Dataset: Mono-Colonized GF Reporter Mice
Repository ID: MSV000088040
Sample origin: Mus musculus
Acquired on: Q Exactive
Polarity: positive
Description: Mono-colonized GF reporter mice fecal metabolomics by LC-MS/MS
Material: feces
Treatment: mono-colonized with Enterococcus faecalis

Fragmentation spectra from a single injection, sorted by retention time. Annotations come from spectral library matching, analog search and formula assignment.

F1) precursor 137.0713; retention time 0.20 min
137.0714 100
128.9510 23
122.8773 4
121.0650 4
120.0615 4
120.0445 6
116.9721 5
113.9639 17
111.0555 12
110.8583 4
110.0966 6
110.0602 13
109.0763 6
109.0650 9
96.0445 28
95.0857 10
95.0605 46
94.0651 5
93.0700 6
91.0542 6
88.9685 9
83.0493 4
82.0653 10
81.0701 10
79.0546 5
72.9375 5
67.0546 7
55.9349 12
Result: Ion formula C7H9N2O+; adduct and structure open. Estimated probability 0.91.
Assigned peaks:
  m/z 137.0714 C7H9N2O+ precursor
  m/z 120.0445 C7H6NO+ loss of NH3
  m/z 111.0555 C5H7N2O+ loss of C2H2
  m/z 110.0602 C6H8NO+ loss of HCN
  m/z 109.0763 C6H9N2+ loss of CO
  m/z 96.0445 C5H6NO+ loss of C2H3N
  m/z 95.0605 C5H7N2+ loss of C2H2O
  m/z 94.0651 C6H8N+ loss of HNCO
  m/z 83.0493 C5H7O+ loss of C2H2N2
  m/z 82.0653 C5H8N+ loss of C2HNO
  m/z 81.0701 C6H9+ loss of CN2O
  m/z 79.0546 C6H7+ loss of CH2N2O
  m/z 67.0546 C5H7+ loss of C2H2N2O

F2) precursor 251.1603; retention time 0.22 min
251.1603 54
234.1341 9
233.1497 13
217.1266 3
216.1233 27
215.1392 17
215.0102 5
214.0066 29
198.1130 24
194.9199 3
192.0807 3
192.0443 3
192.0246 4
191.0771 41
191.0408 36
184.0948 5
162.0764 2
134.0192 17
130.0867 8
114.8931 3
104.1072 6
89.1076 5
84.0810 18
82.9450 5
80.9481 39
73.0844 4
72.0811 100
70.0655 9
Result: Likely formula C10H22N2O5 ([M+H]+, ion C10H23N2O5+). Estimated probability 0.93.
Assigned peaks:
  m/z 251.1603 C10H23N2O5+ precursor
  m/z 234.1341 C10H20NO5+ loss of NH3
  m/z 233.1497 C10H21N2O4+ loss of H2O
  m/z 216.1233 C10H18NO4+ loss of H2O + NH3
  m/z 215.1392 C10H19N2O3+ loss of 2 H2O
  m/z 198.1130 C10H16NO3+ loss of 2 H2O + NH3
  m/z 130.0867 C6H12NO2+ loss of C4H11NO3
  m/z 104.1072 C5H14NO+ loss of C5H9NO4
  m/z 89.1076 C4H13N2+ loss of C6H10O5
  m/z 84.0810 C5H10N+ loss of C5H13NO5
  m/z 72.0811 C4H10N+ loss of C6H13NO5
  m/z 70.0655 C4H8N+ loss of C6H15NO5

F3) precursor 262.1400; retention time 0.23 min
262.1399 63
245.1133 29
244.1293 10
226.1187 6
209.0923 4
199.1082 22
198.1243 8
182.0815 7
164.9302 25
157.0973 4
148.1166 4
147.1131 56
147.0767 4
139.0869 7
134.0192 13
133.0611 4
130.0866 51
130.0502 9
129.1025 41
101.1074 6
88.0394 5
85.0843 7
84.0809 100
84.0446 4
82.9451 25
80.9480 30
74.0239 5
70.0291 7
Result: Likely formula C10H19N3O5 ([M+H]+, ion C10H20N3O5+). Class: Carboxylic acids and derivatives. Estimated probability 0.91.
Assigned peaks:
  m/z 262.1399 C10H20N3O5+ precursor
  m/z 245.1133 C10H17N2O5+ loss of NH3
  m/z 244.1293 C10H18N3O4+ loss of H2O
  m/z 226.1187 C10H16N3O3+ loss of 2 H2O
  m/z 209.0923 C10H13N2O3+ loss of 2 H2O + NH3
  m/z 199.1082 C9H15N2O3+ loss of CH5NO2
  m/z 198.1243 C9H16N3O2+ loss of CH2O2 + H2O
  m/z 182.0815 C9H12NO3+ loss of CH8N2O2
  m/z 147.1131 C6H15N2O2+ loss of C4H5NO3
  m/z 139.0869 C7H11N2O+ loss of C3H9NO4
  m/z 133.0611 C4H9N2O3+ loss of C6H11NO2
  m/z 130.0866 C6H12NO2+ loss of C4H8N2O3
  m/z 130.0502 C5H8NO3+ loss of C5H12N2O2
  m/z 129.1025 C6H13N2O+ loss of C4H7NO4
  m/z 101.1074 C5H13N2+ loss of C5H7NO5
  m/z 88.0394 C3H6NO2+ loss of C7H14N2O3
  m/z 84.0809 C5H10N+ loss of C5H10N2O5
  m/z 84.0446 C4H6NO+ loss of C6H14N2O4
  m/z 74.0239 C2H4NO2+ loss of C8H16N2O3
  m/z 70.0291 C3H4NO+ loss of C7H16N2O4
Ranked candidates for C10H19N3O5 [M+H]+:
  0.48 Aspartylysine, NCCCCC(NC(=O)CC(N)C(=O)O)C(=O)O
  0.03 Alpha-Aspartyl-lysine, NCCCCC(NC(=O)C(N)CC(=O)O)C(=O)O
  0.49 other

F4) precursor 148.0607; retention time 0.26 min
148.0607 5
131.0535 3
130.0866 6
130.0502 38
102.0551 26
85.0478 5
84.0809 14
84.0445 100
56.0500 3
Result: [M+H]+ of glutamic acid (C5H9NO4); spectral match. NC(CCC(=O)O)C(=O)O.
Assigned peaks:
  m/z 148.0607 C5H10NO4+ precursor
  m/z 130.0502 C5H8NO3+ loss of H2O
  m/z 102.0551 C4H8NO2+ loss of CH2O2
  m/z 84.0445 C4H6NO+ loss of CH2O2 + H2O
  m/z 56.0500 C3H6N+ loss of C2H4O4

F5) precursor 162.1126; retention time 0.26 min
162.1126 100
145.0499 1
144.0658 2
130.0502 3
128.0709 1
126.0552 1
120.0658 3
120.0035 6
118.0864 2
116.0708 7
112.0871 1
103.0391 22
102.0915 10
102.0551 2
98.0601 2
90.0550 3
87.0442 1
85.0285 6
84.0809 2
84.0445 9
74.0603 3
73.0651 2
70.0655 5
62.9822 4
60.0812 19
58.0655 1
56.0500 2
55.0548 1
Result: Ion formula C7H16NO3+; adduct and structure open. Class: Organonitrogen compounds. Estimated probability 1.00.
Assigned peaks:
  m/z 162.1126 C7H16NO3+ precursor
  m/z 128.0709 C6H10NO2+ loss of CH6O
  m/z 120.0658 C4H10NO3+ loss of C3H6
  m/z 118.0864 C5H12NO2+ loss of C2H4O
  m/z 116.0708 C5H10NO2+ loss of C2H6O
  m/z 103.0391 C4H7O3+ loss of C3H9N
  m/z 102.0915 C5H12NO+ loss of C2H4O2
  m/z 102.0551 C4H8NO2+ loss of C3H8O
  m/z 98.0601 C5H8NO+ loss of C2H8O2
  m/z 90.0550 C3H8NO2+ loss of C4H8O
  m/z 87.0442 C4H7O2+ loss of C3H9NO
  m/z 85.0285 C4H5O2+ loss of C3H11NO
  m/z 84.0809 C5H10N+ loss of C2H6O3
  m/z 84.0445 C4H6NO+ loss of C3H10O2
  m/z 74.0603 C3H8NO+ loss of C4H8O2
  m/z 73.0651 C4H9O+ loss of C3H7NO2
  m/z 70.0655 C4H8N+ loss of C3H8O3
  m/z 60.0812 C3H10N+ loss of C4H6O3
  m/z 58.0655 C3H8N+ loss of C4H8O3
  m/z 56.0500 C3H6N+ loss of C4H10O3
  m/z 55.0548 C4H7+ loss of C3H9NO3

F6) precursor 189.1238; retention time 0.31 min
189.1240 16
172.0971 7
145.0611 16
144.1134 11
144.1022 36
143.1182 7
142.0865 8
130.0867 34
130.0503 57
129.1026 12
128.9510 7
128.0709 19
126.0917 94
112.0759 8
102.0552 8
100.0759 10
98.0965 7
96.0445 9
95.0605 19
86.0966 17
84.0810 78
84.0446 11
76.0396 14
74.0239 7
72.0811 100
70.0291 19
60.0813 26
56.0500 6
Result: Likely formula C8H16N2O3 ([M+H]+, ion C8H17N2O3+). Class: Carboxylic acids and derivatives. Estimated probability 0.74.
Assigned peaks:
  m/z 189.1240 C8H17N2O3+ precursor
  m/z 172.0971 C8H14NO3+ loss of NH3
  m/z 145.0611 C5H9N2O3+ loss of C3H8
  m/z 144.1022 C7H14NO2+ loss of CH3NO
  m/z 143.1182 C7H15N2O+ loss of CH2O2
  m/z 142.0865 C7H12NO2+ loss of CH5NO
  m/z 130.0867 C6H12NO2+ loss of C2H5NO
  m/z 130.0503 C5H8NO3+ loss of C3H9N
  m/z 129.1026 C6H13N2O+ loss of C2H4O2
  m/z 128.0709 C6H10NO2+ loss of C2H7NO
  m/z 126.0917 C7H12NO+ loss of CH5NO2
  m/z 112.0759 C6H10NO+ loss of C2H7NO2
  m/z 102.0552 C4H8NO2+ loss of C4H9NO
  m/z 100.0759 C5H10NO+ loss of C3H7NO2
  m/z 98.0965 C6H12N+ loss of C2H5NO3
  m/z 96.0445 C5H6NO+ loss of C3H11NO2
  m/z 95.0605 C5H7N2+ loss of C3H10O3
  m/z 86.0966 C5H12N+ loss of C3H5NO3
  m/z 84.0810 C5H10N+ loss of C3H7NO3
  m/z 84.0446 C4H6NO+ loss of C4H11NO2
  m/z 76.0396 C2H6NO2+ loss of C6H11NO
  m/z 74.0239 C2H4NO2+ loss of C6H13NO
  m/z 72.0811 C4H10N+ loss of C4H7NO3
  m/z 70.0291 C3H4NO+ loss of C5H13NO2
  m/z 60.0813 C3H10N+ loss of C5H7NO3
  m/z 56.0500 C3H6N+ loss of C5H11NO3
Ranked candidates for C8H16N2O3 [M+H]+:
  0.09 N-alpha-acetyllysine, CC(=O)NC(CCCCN)C(=O)O
  0.03 CC(C)NC(=O)CCC(N)C(=O)O
  0.88 other

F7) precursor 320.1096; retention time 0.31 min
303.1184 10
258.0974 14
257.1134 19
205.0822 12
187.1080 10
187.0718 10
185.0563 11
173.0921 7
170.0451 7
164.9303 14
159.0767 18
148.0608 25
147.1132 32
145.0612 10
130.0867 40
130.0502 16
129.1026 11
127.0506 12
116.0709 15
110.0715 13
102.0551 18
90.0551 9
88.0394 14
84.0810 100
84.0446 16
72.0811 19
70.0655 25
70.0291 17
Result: Likely formula C11H17N3O8 ([M+H]+, ion C11H18N3O8+). Estimated probability 1.00.
Assigned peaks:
  m/z 205.0822 C7H13N2O5+ loss of C4H5NO3
  m/z 187.1080 C8H15N2O3+ loss of C3H3NO5
  m/z 187.0718 C7H11N2O4+ loss of C4H7NO4
  m/z 185.0563 C7H9N2O4+ loss of C4H9NO4
  m/z 173.0921 C7H13N2O3+ loss of C4H5NO5
  m/z 170.0451 C7H8NO4+ loss of C4H10N2O4
  m/z 159.0767 C6H11N2O3+ loss of C5H7NO5
  m/z 148.0608 C5H10NO4+ loss of C6H8N2O4
  m/z 147.1132 C6H15N2O2+ loss of C5H3NO6
  m/z 145.0612 C5H9N2O3+ loss of C6H9NO5
  m/z 130.0867 C6H12NO2+ loss of C5H6N2O6
  m/z 130.0502 C5H8NO3+ loss of C6H10N2O5
  m/z 129.1026 C6H13N2O+ loss of C5H5NO7
  m/z 127.0506 C5H7N2O2+ loss of C6H11NO6
  m/z 116.0709 C5H10NO2+
  m/z 110.0715 C5H8N3+
  m/z 102.0551 C4H8NO2+
  m/z 90.0551 C3H8NO2+
  m/z 88.0394 C3H6NO2+
  m/z 84.0810 C5H10N+
  m/z 84.0446 C4H6NO+
  m/z 72.0811 C4H10N+
  m/z 70.0655 C4H8N+
  m/z 70.0291 C3H4NO+
Ranked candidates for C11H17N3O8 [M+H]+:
  0.26 Asp-Gly-Glu, NC(CC(=O)O)C(=O)NCC(=O)NC(CCC(=O)O)C(=O)O
  0.74 other

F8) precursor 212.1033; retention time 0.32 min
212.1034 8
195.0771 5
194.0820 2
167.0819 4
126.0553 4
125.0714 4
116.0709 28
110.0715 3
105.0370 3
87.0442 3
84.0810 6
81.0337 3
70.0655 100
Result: Likely formula C9H13N3O3 ([M+H]+, ion C9H14N3O3+). Estimated probability 0.73.
Assigned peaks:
  m/z 212.1034 C9H14N3O3+ precursor
  m/z 195.0771 C9H11N2O3+ loss of NH3
  m/z 167.0819 C8H11N2O2+ loss of CH3NO
  m/z 126.0553 C6H8NO2+ loss of C3H6N2O
  m/z 125.0714 C6H9N2O+ loss of C3H5NO2
  m/z 116.0709 C5H10NO2+ loss of C4H4N2O
  m/z 84.0810 C5H10N+ loss of C4H4N2O3
  m/z 70.0655 C4H8N+ loss of C5H6N2O3

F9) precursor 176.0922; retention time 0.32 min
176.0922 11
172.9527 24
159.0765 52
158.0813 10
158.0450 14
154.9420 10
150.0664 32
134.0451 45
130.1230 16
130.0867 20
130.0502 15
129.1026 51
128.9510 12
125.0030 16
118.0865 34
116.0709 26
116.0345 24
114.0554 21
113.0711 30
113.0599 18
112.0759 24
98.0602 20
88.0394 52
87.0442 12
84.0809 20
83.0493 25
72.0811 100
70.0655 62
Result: Likely formula C7H13NO4 ([M+H]+, ion C7H14NO4+). Class: Carboxylic acids and derivatives. Estimated probability 0.93.
Assigned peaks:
  m/z 176.0922 C7H14NO4+ precursor
  m/z 158.0813 C7H12NO3+ loss of H2O
  m/z 134.0451 C4H8NO4+ loss of C3H6
  m/z 130.0867 C6H12NO2+ loss of CH2O2
  m/z 130.0502 C5H8NO3+ loss of C2H6O
  m/z 118.0865 C5H12NO2+ loss of C2H2O2
  m/z 116.0709 C5H10NO2+ loss of C2H4O2
  m/z 116.0345 C4H6NO3+ loss of C3H8O
  m/z 114.0554 C5H8NO2+ loss of C2H6O2
  m/z 113.0599 C6H9O2+ loss of CH5NO2
  m/z 112.0759 C6H10NO+ loss of CH2O2 + H2O
  m/z 98.0602 C5H8NO+ loss of C2H6O3
  m/z 88.0394 C3H6NO2+ loss of C4H8O2
  m/z 87.0442 C4H7O2+ loss of C3H7NO2
  m/z 84.0809 C5H10N+ loss of C2H4O4
  m/z 83.0493 C5H7O+ loss of C2H7NO3
  m/z 72.0811 C4H10N+ loss of C3H4O4
  m/z 70.0655 C4H8N+ loss of C3H6O4

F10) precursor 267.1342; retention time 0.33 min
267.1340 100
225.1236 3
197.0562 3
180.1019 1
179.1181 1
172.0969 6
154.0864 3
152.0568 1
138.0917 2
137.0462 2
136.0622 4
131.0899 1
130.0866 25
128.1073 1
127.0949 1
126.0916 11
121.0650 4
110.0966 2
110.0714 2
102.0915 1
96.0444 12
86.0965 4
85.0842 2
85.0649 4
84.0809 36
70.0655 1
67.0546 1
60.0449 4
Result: Likely formula C13H18N2O4 ([M+H]+, ion C13H19N2O4+). Class: Carboxylic acids and derivatives. Estimated probability 0.71.
Assigned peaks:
  m/z 267.1340 C13H19N2O4+ precursor
  m/z 225.1236 C11H17N2O3+ loss of C2H2O
  m/z 197.0562 C8H9N2O4+ loss of C5H10
  m/z 172.0969 C8H14NO3+ loss of C5H5NO
  m/z 154.0864 C8H12NO2+ loss of C5H7NO2
  m/z 138.0917 C8H12NO+ loss of C5H7NO3
  m/z 130.0866 C6H12NO2+ loss of C7H7NO2
  m/z 126.0916 C7H12NO+ loss of C6H7NO3
  m/z 121.0650 C8H9O+ loss of C5H10N2O3
  m/z 110.0966 C7H12N+ loss of C6H7NO4
  m/z 96.0444 C5H6NO+ loss of C8H13NO3
  m/z 86.0965 C5H12N+ loss of C8H7NO4
  m/z 85.0649 C5H9O+ loss of C8H10N2O3
  m/z 84.0809 C5H10N+ loss of C8H9NO4
  m/z 60.0449 C2H6NO+
Ranked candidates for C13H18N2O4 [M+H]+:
  0.12 CC(=O)NC(CCCCn1ccc(=O)cc1)C(=O)O (in silico)
  0.03 CC(=O)NC(CCCC[n+]1cccc(O)c1)C(=O)[O-] (in silico)
  0.85 other

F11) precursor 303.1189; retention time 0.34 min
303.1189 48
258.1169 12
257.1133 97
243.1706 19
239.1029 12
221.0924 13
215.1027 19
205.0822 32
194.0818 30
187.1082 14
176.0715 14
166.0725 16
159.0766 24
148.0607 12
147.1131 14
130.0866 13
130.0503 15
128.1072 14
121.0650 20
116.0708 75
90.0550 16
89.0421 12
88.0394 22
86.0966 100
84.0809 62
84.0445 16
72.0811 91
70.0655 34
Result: Likely formula C12H18N2O7 ([M+H]+, ion C12H19N2O7+). Estimated probability 0.94.
Assigned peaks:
  m/z 303.1189 C12H19N2O7+ precursor
  m/z 257.1133 C11H17N2O5+ loss of CH2O2
  m/z 239.1029 C11H15N2O4+ loss of CH2O2 + H2O
  m/z 221.0924 C11H13N2O3+ loss of CH6O4
  m/z 215.1027 C9H15N2O4+ loss of C3H4O3
  m/z 205.0822 C7H13N2O5+ loss of C5H6O2
  m/z 194.0818 C10H12NO3+ loss of C2H7NO4
  m/z 187.1082 C8H15N2O3+ loss of C4H4O4
  m/z 176.0715 C10H10NO2+ loss of C2H9NO5
  m/z 159.0766 C6H11N2O3+ loss of C6H8O4
  m/z 148.0607 C5H10NO4+ loss of C7H9NO3
  m/z 147.1131 C6H15N2O2+ loss of C6H4O5
  m/z 130.0866 C6H12NO2+ loss of C6H7NO5
  m/z 130.0503 C5H8NO3+ loss of C7H11NO4
  m/z 128.1072 C7H14NO+ loss of C5H5NO6
  m/z 121.0650 C8H9O+ loss of C4H10N2O6
  m/z 116.0708 C5H10NO2+ loss of C7H9NO5
  m/z 90.0550 C3H8NO2+
  m/z 88.0394 C3H6NO2+
  m/z 86.0966 C5H12N+
  m/z 84.0809 C5H10N+
  m/z 84.0445 C4H6NO+
  m/z 72.0811 C4H10N+
  m/z 70.0655 C4H8N+

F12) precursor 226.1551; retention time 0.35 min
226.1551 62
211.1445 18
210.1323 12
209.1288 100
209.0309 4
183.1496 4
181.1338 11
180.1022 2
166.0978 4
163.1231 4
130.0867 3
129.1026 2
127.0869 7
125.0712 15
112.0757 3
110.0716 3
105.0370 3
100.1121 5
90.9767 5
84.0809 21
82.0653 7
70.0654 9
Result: Likely formula C11H19N3O2 ([M+H]+, ion C11H20N3O2+). Estimated probability 0.79.
Assigned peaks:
  m/z 226.1551 C11H20N3O2+ precursor
  m/z 209.1288 C11H17N2O2+ loss of NH3
  m/z 181.1338 C10H17N2O+ loss of CH3NO
  m/z 163.1231 C10H15N2+ loss of CH5NO2
  m/z 127.0869 C6H11N2O+ loss of C5H9NO
  m/z 125.0712 C6H9N2O+ loss of C5H11NO
  m/z 100.1121 C6H14N+ loss of C5H6N2O2
  m/z 84.0809 C5H10N+ loss of C6H10N2O2
  m/z 82.0653 C5H8N+ loss of C6H12N2O2
  m/z 70.0654 C4H8N+ loss of C7H12N2O2
Ranked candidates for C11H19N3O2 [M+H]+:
  0.33 NCCCCC1NC(=O)C2CCCN2C1=O
  0.67 other

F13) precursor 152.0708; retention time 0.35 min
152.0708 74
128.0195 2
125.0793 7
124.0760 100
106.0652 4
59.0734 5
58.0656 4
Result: Likely formula C8H9NO2 ([M+H]+, ion C8H10NO2+). Estimated probability 0.95.
Assigned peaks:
  m/z 152.0708 C8H10NO2+ precursor
  m/z 124.0760 C7H10NO+ loss of CO
  m/z 106.0652 C7H8N+ loss of CH2O2

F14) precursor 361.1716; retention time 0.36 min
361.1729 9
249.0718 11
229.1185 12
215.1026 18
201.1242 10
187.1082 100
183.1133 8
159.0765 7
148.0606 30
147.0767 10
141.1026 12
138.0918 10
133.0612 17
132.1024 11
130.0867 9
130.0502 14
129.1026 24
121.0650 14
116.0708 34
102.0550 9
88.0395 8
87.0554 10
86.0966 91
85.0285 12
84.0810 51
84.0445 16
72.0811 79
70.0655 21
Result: Likely formula C14H24N4O7 ([M+H]+, ion C14H25N4O7+). Class: Polypeptides. Estimated probability 0.96.
Assigned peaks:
  m/z 361.1729 C14H25N4O7+ precursor
  m/z 249.0718 C8H13N2O7+ loss of C6H12N2
  m/z 229.1185 C10H17N2O4+ loss of C4H8N2O3
  m/z 215.1026 C9H15N2O4+ loss of C5H10N2O3
  m/z 201.1242 C9H17N2O3+ loss of C5H8N2O4
  m/z 187.1082 C8H15N2O3+ loss of C6H10N2O4
  m/z 183.1133 C9H15N2O2+ loss of C5H10N2O5
  m/z 159.0765 C6H11N2O3+
  m/z 148.0606 C5H10NO4+
  m/z 147.0767 C5H11N2O3+
  m/z 141.1026 C7H13N2O+
  m/z 138.0918 C8H12NO+
  m/z 133.0612 C4H9N2O3+
  m/z 132.1024 C6H14NO2+
  m/z 130.0867 C6H12NO2+
  m/z 130.0502 C5H8NO3+
  m/z 129.1026 C6H13N2O+
  m/z 121.0650 C8H9O+
  m/z 116.0708 C5H10NO2+
  m/z 102.0550 C4H8NO2+
  m/z 88.0395 C3H6NO2+
  m/z 87.0554 C3H7N2O+
  m/z 86.0966 C5H12N+
  m/z 85.0285 C4H5O2+
  m/z 84.0810 C5H10N+
  m/z 84.0445 C4H6NO+
  m/z 72.0811 C4H10N+
  m/z 70.0655 C4H8N+

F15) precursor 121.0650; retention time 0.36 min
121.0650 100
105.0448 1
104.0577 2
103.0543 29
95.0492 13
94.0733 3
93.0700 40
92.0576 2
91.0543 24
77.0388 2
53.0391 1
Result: Ion formula C8H9O+; adduct and structure open. Estimated probability 1.00.
Assigned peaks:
  m/z 121.0650 C8H9O+ precursor
  m/z 103.0543 C8H7+ loss of H2O
  m/z 95.0492 C6H7O+ loss of C2H2
  m/z 93.0700 C7H9+ loss of CO
  m/z 91.0543 C7H7+ loss of CH2O
  m/z 77.0388 C6H5+ loss of C2H4O

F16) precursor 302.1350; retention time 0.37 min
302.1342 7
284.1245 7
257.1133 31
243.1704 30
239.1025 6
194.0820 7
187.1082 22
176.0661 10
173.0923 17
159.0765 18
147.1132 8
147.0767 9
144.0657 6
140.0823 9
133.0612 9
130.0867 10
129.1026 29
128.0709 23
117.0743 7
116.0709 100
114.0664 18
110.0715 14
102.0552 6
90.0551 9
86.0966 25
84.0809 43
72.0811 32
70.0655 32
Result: Likely formula C12H19N3O6 ([M+H]+, ion C12H20N3O6+). Estimated probability 0.99.
Assigned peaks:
  m/z 302.1342 C12H20N3O6+ precursor
  m/z 284.1245 C12H18N3O5+ loss of H2O
  m/z 257.1133 C11H17N2O5+ loss of CH3NO
  m/z 239.1025 C11H15N2O4+ loss of CH5NO2
  m/z 194.0820 C10H12NO3+ loss of C2H8N2O3
  m/z 187.1082 C8H15N2O3+ loss of C4H5NO3
  m/z 176.0661 C5H10N3O4+ loss of C7H10O2
  m/z 173.0923 C7H13N2O3+ loss of C5H7NO3
  m/z 159.0765 C6H11N2O3+ loss of C6H9NO3
  m/z 147.1132 C6H15N2O2+ loss of C6H5NO4
  m/z 147.0767 C5H11N2O3+ loss of C7H9NO3
  m/z 144.0657 C6H10NO3+ loss of C6H10N2O3
  m/z 140.0823 C6H10N3O+ loss of C6H10O5
  m/z 133.0612 C4H9N2O3+ loss of C8H11NO3
  m/z 130.0867 C6H12NO2+ loss of C6H8N2O4
  m/z 129.1026 C6H13N2O+ loss of C6H7NO5
  m/z 128.0709 C6H10NO2+ loss of C6H10N2O4
  m/z 116.0709 C5H10NO2+ loss of C7H10N2O4
  m/z 114.0664 C4H8N3O+ loss of C8H12O5
  m/z 110.0715 C5H8N3+ loss of C7H12O6
  m/z 102.0552 C4H8NO2+
  m/z 90.0551 C3H8NO2+
  m/z 86.0966 C5H12N+
  m/z 84.0809 C5H10N+
  m/z 72.0811 C4H10N+
  m/z 70.0655 C4H8N+
Ranked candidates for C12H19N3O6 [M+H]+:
  0.49 Asp-Ala-Pro, CC(NC(=O)C(N)CC(=O)O)C(=O)N1CCCC1C(=O)O
  0.03 Ala-Asp-Pro, CC(N)C(=O)NC(CC(=O)O)C(=O)N1CCCC1C(=O)O
  0.48 other

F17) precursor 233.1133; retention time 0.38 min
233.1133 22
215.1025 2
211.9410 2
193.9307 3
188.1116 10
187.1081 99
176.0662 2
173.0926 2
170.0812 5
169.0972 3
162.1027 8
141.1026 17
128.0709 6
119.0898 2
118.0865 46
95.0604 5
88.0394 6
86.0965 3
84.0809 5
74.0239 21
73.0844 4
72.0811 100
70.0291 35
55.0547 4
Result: Ion formula C9H17N2O5+; adduct and structure open. Estimated probability 1.00.
Assigned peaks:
  m/z 233.1133 C9H17N2O5+ precursor
  m/z 187.1081 C8H15N2O3+ loss of CH2O2
  m/z 170.0812 C8H12NO3+ loss of CH5NO2
  m/z 141.1026 C7H13N2O+ loss of C2H4O4
  m/z 128.0709 C6H10NO2+ loss of C3H7NO3
  m/z 118.0865 C5H12NO2+ loss of C4H5NO3
  m/z 95.0604 C5H7N2+ loss of C4H10O5
  m/z 88.0394 C3H6NO2+ loss of C6H11NO3
  m/z 84.0809 C5H10N+ loss of C4H7NO5
  m/z 74.0239 C2H4NO2+ loss of C7H13NO3
  m/z 72.0811 C4H10N+ loss of C5H7NO5
  m/z 70.0291 C3H4NO+ loss of C6H13NO4
  m/z 55.0547 C4H7+ loss of C5H10N2O5

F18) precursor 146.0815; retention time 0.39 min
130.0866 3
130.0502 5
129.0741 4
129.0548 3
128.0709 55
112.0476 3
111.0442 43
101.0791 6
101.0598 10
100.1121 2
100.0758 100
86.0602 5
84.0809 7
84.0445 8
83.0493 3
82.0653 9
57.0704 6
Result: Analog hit: adipic acid | O=C(O)CCCCC(=O)O | [M+H]+ | delta -0.9840 | +HN -O. 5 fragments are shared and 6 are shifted. Likely C6H11NO3, observed as [M+H]+. Likely change: O replaced by NH (such as acid to amide). Treat the relationship as a lead only.
Assigned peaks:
  m/z 129.0548 C6H9O3+ loss of NH3
  m/z 128.0709 C6H10NO2+ loss of H2O
  m/z 111.0442 C6H7O2+ loss of H2O + NH3
  m/z 101.0598 C5H9O2+ loss of CH3NO
  m/z 100.0758 C5H10NO+ loss of CH2O2
  m/z 86.0602 C4H8NO+ loss of C2H4O2
  m/z 84.0445 C4H6NO+ loss of C2H6O2
  m/z 83.0493 C5H7O+ loss of CH5NO2
  m/z 82.0653 C5H8N+ loss of CH2O2 + H2O

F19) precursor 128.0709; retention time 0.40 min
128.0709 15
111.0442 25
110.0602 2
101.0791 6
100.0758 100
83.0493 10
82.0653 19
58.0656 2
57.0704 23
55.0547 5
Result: Ion formula C6H10NO2+; adduct and structure open. Estimated probability 0.98.
Assigned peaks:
  m/z 128.0709 C6H10NO2+ precursor
  m/z 111.0442 C6H7O2+ loss of NH3
  m/z 100.0758 C5H10NO+ loss of CO
  m/z 83.0493 C5H7O+ loss of CH3NO
  m/z 82.0653 C5H8N+ loss of CH2O2
  m/z 57.0704 C4H9+ loss of C2HNO2
  m/z 55.0547 C4H7+ loss of C2H3NO2

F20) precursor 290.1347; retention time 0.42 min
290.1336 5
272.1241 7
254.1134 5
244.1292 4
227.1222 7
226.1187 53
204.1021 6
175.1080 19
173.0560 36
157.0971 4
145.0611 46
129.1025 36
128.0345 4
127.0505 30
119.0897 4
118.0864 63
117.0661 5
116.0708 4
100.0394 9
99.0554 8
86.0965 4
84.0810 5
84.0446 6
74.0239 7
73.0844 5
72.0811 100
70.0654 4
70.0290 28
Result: Likely formula C11H19N3O6 ([M+H]+, ion C11H20N3O6+). Estimated probability 1.00.
Assigned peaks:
  m/z 290.1336 C11H20N3O6+ precursor
  m/z 272.1241 C11H18N3O5+ loss of H2O
  m/z 254.1134 C11H16N3O4+ loss of 2 H2O
  m/z 244.1292 C10H18N3O4+ loss of CH2O2
  m/z 226.1187 C10H16N3O3+ loss of CH2O2 + H2O
  m/z 175.1080 C7H15N2O3+ loss of C4H5NO3
  m/z 173.0560 C6H9N2O4+ loss of C5H11NO2
  m/z 145.0611 C5H9N2O3+ loss of C6H11NO3
  m/z 129.1025 C6H13N2O+ loss of C5H7NO5
  m/z 127.0505 C5H7N2O2+ loss of C6H13NO4
  m/z 118.0864 C5H12NO2+ loss of C6H8N2O4
  m/z 117.0661 C4H9N2O2+ loss of C7H11NO4
  m/z 100.0394 C4H6NO2+ loss of C7H14N2O4
  m/z 99.0554 C4H7N2O+ loss of C7H13NO5
  m/z 86.0965 C5H12N+
  m/z 84.0810 C5H10N+
  m/z 84.0446 C4H6NO+
  m/z 74.0239 C2H4NO2+
  m/z 72.0811 C4H10N+
  m/z 70.0290 C3H4NO+
Ranked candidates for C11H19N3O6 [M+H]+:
  0.14 Asp-Gly-Val, CC(C)C(NC(=O)CNC(=O)C(N)CC(=O)O)C(=O)O
  0.04 CC(C)C(NC(=O)CNC(=O)CC(N)C(=O)O)C(=O)O (in silico)
  0.82 other

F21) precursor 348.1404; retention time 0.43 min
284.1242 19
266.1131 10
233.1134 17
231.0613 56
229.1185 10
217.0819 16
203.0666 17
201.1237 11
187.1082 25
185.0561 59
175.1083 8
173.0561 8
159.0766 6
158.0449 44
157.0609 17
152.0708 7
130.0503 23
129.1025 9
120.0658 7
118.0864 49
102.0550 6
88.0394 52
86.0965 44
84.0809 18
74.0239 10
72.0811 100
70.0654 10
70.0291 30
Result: Likely formula C13H21N3O8 ([M+H]+, ion C13H22N3O8+). Estimated probability 1.00.
Assigned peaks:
  m/z 284.1242 C12H18N3O5+ loss of CH2O2 + H2O
  m/z 266.1131 C12H16N3O4+ loss of CH6O4
  m/z 233.1134 C9H17N2O5+ loss of C4H5NO3
  m/z 231.0613 C8H11N2O6+ loss of C5H11NO2
  m/z 229.1185 C10H17N2O4+ loss of C3H5NO4
  m/z 217.0819 C8H13N2O5+ loss of C5H9NO3
  m/z 203.0666 C7H11N2O5+ loss of C6H11NO3
  m/z 201.1237 C9H17N2O3+ loss of C4H5NO5
  m/z 187.1082 C8H15N2O3+ loss of C5H7NO5
  m/z 185.0561 C7H9N2O4+ loss of C6H13NO4
  m/z 175.1083 C7H15N2O3+ loss of C6H7NO5
  m/z 173.0561 C6H9N2O4+ loss of C7H13NO4
  m/z 159.0766 C6H11N2O3+ loss of C7H11NO5
  m/z 158.0449 C6H8NO4+ loss of C7H14N2O4
  m/z 157.0609 C6H9N2O3+ loss of C7H13NO5
  m/z 152.0708 C8H10NO2+ loss of C5H12N2O6
  m/z 130.0503 C5H8NO3+
  m/z 129.1025 C6H13N2O+
  m/z 120.0658 C4H10NO3+
  m/z 118.0864 C5H12NO2+
  m/z 102.0550 C4H8NO2+
  m/z 88.0394 C3H6NO2+
  m/z 86.0965 C5H12N+
  m/z 84.0809 C5H10N+
  m/z 74.0239 C2H4NO2+
  m/z 72.0811 C4H10N+
  m/z 70.0654 C4H8N+
  m/z 70.0291 C3H4NO+
Ranked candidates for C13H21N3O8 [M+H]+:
  0.47 Asp-Asp-Val, CC(C)C(NC(=O)C(CC(=O)O)NC(=O)C(N)CC(=O)O)C(=O)O
  0.53 other

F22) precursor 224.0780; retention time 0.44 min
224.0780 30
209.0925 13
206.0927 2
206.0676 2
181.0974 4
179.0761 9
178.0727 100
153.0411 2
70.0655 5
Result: Ion formula C8H10N5O3+; adduct and structure open. Estimated probability 0.99.
Assigned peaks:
  m/z 224.0780 C8H10N5O3+ precursor
  m/z 178.0727 C7H8N5O+ loss of CH2O2
  m/z 70.0655 C4H8N+ loss of C4H2N4O3
